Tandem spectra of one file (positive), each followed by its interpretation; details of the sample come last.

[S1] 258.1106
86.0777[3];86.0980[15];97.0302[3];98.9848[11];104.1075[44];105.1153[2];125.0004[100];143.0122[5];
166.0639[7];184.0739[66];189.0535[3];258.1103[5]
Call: Main product ions: 184.0739 C5H15NO4P+, 125.0004 C2H6O4P+, 104.1075 C5H14NO+, 98.9848 H4O4P+. Level 2: Glycero-3-phosphocholine | C8H20NO6P | [M+H]+ | C[N+](C)(C)CCOP(=O)([O-])OCC(O)CO. Belongs to Lipids and lipid-like molecules > Glycerophospholipids. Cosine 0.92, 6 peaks. Observed at 18 s.

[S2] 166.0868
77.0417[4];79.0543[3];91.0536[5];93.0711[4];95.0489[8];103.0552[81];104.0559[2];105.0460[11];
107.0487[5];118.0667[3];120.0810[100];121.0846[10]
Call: Neutral losses: CH2O2 (formic acid (or H2O + CO)) to 120.0810. Characteristic ions: 120.0810 phenylalanine immonium. Neutral formula C9H11NO2 ([M+H]+); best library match Phenylalanine, SMILES O=C(O)C(N)Cc1ccccc1. (Organic acids and derivatives / Carboxylic acids and derivatives). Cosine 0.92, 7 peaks. Observed at 29 s.

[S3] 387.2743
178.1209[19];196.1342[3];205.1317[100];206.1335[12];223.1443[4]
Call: Assigned ions: 205.1317 C10H18N2NaO+, 178.1209 C9H17NNaO+. The ion is C20H36N4NaO2+. Observed at 248 s.

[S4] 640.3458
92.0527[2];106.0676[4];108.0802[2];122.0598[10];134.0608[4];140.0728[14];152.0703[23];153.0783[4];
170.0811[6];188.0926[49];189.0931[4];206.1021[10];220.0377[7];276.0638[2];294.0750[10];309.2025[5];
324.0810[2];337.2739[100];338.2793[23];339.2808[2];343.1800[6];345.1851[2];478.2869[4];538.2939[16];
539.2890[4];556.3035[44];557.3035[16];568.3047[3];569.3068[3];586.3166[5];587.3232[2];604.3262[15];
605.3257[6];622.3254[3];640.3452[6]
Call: Fragments: 337.2739 C21H37O3+, 188.0926 C8H14NO4+. Likely formula C29H54NO12P ([M+H]+, ion C29H55NO12P+). Class: Glycerophospholipids. Observed at 397 s.
Chance of each structure for C29H54NO12P [M+H]+: CCCCCC=CCC=CCCCCCCCC(=O)OCC(O)COP(=O)(O)OCCNCC1(O)OCC(O)C(O)C1O (44%); CCCCCC=CCC=CCCCCCCCC(=O)OC(CO)COP(=O)(O)OCCNCC1(O)OCC(O)C(O)C1O (27%); Hexosyl LPE 18:2, CCCCCC=CCC=CCCCCCCCC(=O)OC(CO)COP(=O)(O)OCCNC1OC(CO)C(O)C(O)C1O (6%); none of these (23%)

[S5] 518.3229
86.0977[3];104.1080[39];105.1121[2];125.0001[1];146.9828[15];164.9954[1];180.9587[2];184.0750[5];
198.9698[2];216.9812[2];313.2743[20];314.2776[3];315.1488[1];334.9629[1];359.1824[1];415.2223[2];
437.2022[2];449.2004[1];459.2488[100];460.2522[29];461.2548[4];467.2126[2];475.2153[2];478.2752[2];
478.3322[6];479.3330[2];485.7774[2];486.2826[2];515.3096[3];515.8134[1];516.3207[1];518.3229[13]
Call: Main product ions: 459.2488 C21H41NaO7P+, 104.1080 C5H14NO+. Lipid LPC 16:0 (C24H50NO7P, [M+Na]+); chains and positions are not fixed. Observed at 422 s.

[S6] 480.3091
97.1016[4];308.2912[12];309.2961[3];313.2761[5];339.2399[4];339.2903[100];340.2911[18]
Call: [M+H]+ of LPE 18:1, C23H46NO7P (rule-based lipid annotation). Observed at 428 s.

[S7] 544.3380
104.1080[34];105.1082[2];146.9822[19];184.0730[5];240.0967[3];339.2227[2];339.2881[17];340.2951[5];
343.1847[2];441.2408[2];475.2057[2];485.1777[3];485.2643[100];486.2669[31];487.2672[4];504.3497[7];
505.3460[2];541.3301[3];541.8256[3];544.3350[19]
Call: Main product ions: 485.2643 C23H43NaO7P+, 104.1080 C5H14NO+. Likely formula C26H52NO7P ([M+Na]+, ion C26H52NNaO7P+). Class: Glycerophospholipids. Observed at 432 s.

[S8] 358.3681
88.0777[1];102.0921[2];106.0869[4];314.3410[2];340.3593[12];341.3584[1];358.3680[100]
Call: The ion is C22H48NO2+. Observed at 466 s.

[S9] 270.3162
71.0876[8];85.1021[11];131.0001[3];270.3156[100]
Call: The ion is C18H40N+. Class: Organonitrogen compounds. Observed at 474 s.

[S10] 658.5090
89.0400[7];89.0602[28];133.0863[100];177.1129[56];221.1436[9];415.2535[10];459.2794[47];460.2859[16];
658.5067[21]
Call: Fragments: 177.1129 C8H17O4+, 133.0863 C6H13O3+. Likely formula C33H68O11 ([M+NH4]+, ion C33H72NO11+). Class: Organooxygen compounds. Observed at 486 s.
Chance of each structure for C33H68O11 [M+NH4]+: CCCCCCCCCCCC(C)OCCOCCOCCOCCOCCOCCOCCOCCOCCOCCO (13%); C13-Alcohol-10-ethoxylate, CCCCCCCCCCCCCOCCOCCOCCOCCOCCOCCOCCOCCOCCOCCO (11%); none of these (76%)

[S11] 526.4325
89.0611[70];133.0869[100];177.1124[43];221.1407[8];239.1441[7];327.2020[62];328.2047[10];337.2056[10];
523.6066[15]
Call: Likely formula C27H56O8 ([M+NH4]+, ion C27H60NO8+). Class: Organooxygen compounds. Observed at 489 s.
Chance of each structure for C27H56O8 [M+NH4]+: CCCCCCCCCCCCCOCCOCCOCCOCCOCCOCCOCCO (19%); CCCCCCCCCCCC(C)OCCOCCOCCOCCOCCOCCOCCO (in silico) (10%); none of these (71%)

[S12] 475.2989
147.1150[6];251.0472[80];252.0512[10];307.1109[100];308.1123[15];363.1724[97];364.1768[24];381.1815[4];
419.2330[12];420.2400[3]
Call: Peaks explained: 363.1724 C20H28O4P+, 307.1109 C16H20O4P+, 251.0472 C12H12O4P+. Likely formula C28H43O4P ([M+H]+, ion C28H44O4P+). Class: Organic phosphoric acids and derivatives. Observed at 496 s.
Chance of each structure for C28H43O4P [M+H]+: bis(2,4-ditert-butylphenyl) hydrogen phosphate, CC(C)(C)c1ccc(OP(=O)(O)Oc2ccc(C(C)(C)C)cc2C(C)(C)C)c(C(C)(C)C)c1 (30%); bis(2,6-ditert-butylphenyl) hydrogen phosphate, CC(C)(C)c1cccc(C(C)(C)C)c1OP(=O)(O)Oc1c(C(C)(C)C)cccc1C(C)(C)C (7%); CC(C)(C)CC(C)(C)c1ccc(OP(=O)(O)Oc2ccc(C(C)(C)CC(C)(C)C)cc2)cc1 (4%); bis(3,5-ditert-butylphenyl) hydrogen phosphate, CC(C)(C)c1cc(OP(=O)(O)Oc2cc(C(C)(C)C)cc(C(C)(C)C)c2)cc(C(C)(C)C)c1 (3%); none of these (56%)

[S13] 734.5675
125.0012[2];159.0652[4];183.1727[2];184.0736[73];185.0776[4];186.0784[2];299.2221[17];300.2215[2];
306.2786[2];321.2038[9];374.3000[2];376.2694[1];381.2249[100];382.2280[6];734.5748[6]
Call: Peaks explained: 299.2221 C17H31O4+, 184.0736 C5H15NO4P+. phosphatidylcholine; PC 32:0; C40H80NO8P; [M+H]+. Observed at 508 s.

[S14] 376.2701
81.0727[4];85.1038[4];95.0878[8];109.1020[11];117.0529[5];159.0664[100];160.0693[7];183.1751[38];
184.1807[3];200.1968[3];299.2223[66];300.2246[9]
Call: Fragment formulas: 299.2223 C17H31O4+, 159.0664 C7H11O4+. Likely formula C19H34O6 ([M+NH4]+, ion C19H38NO6+). Class: Glycerolipids. Observed at 509 s.

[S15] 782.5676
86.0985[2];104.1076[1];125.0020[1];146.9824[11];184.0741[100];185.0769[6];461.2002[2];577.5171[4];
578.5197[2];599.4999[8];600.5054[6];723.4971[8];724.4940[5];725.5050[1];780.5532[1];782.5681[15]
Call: Peaks explained: 723.4971 C39H73NaO8P+, 146.9824 C2H5NaO4P+. The ion is C42H82NNaO8P+. Class: Glycerophospholipids. Observed at 530 s.

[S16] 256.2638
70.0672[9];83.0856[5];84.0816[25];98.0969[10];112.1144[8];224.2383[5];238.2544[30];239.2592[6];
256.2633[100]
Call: Peaks explained: 238.2544 C16H32N+, 98.0969 C6H12N+, 84.0816 C5H10N+. The ion is C16H34NO+. Observed at 556 s.

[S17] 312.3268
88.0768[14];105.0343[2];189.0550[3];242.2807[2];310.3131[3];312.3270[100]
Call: The ion is C20H42NO+. Observed at 565 s.
Chance of each structure for C20H41NO [M+H]+: 4-hexadecylmorpholine, CCCCCCCCCCCCCCCCN1CCOCC1 (14%); none of these (86%)

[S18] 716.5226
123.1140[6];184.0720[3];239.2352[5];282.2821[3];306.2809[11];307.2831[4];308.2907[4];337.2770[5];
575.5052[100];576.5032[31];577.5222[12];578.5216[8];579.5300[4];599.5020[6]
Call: Peaks explained: 577.5222 C37H69O4+, 575.5052 C37H67O4+, 306.2809 C20H36NO+. phosphatidylethanolamine; PE 34:2; C39H74NO8P; [M+H]+. Observed at 566 s.

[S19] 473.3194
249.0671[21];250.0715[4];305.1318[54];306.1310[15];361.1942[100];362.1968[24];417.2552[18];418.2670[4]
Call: Assigned ions: 361.1942 C21H30O3P+, 305.1318 C17H22O3P+. Likely formula C29H45O3P ([M+H]+, ion C29H46O3P+). Class: Benzene and substituted derivatives. Observed at 589 s.
Chance of each structure for C29H45O3P [M+H]+: CC(C)(C)c1ccc(OP(C)(=O)Oc2ccc(C(C)(C)C)cc2C(C)(C)C)c(C(C)(C)C)c1 (25%); bis(2,4-ditert-butylphenyl) methyl phosphite, COP(Oc1ccc(C(C)(C)C)cc1C(C)(C)C)Oc1ccc(C(C)(C)C)cc1C(C)(C)C (14%); Cc1cc(C(C)(C)C)c(OP(O)Oc2ccc(C(C)(C)C)cc2C(C)(C)C)c(C(C)(C)C)c1 (11%); none of these (50%)

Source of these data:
Source given for the study: food metagenome
MS platform: maXis
Preparation in this study: Standard ethanol extraction of food; C18 reversed-phase UHPLC, Bruker maXis Impact, positive polarity LC-MS/MS.
Run details: material: food; food item: red jelly bean; method: C18 RP-UHPLC, positive polarity, maXis Impact; extract: ethanol
Dataset: GFOP - Food - Plate9 complex
Tags: Global FoodOmics, GFOP, food, complex, metabolome, microbiome
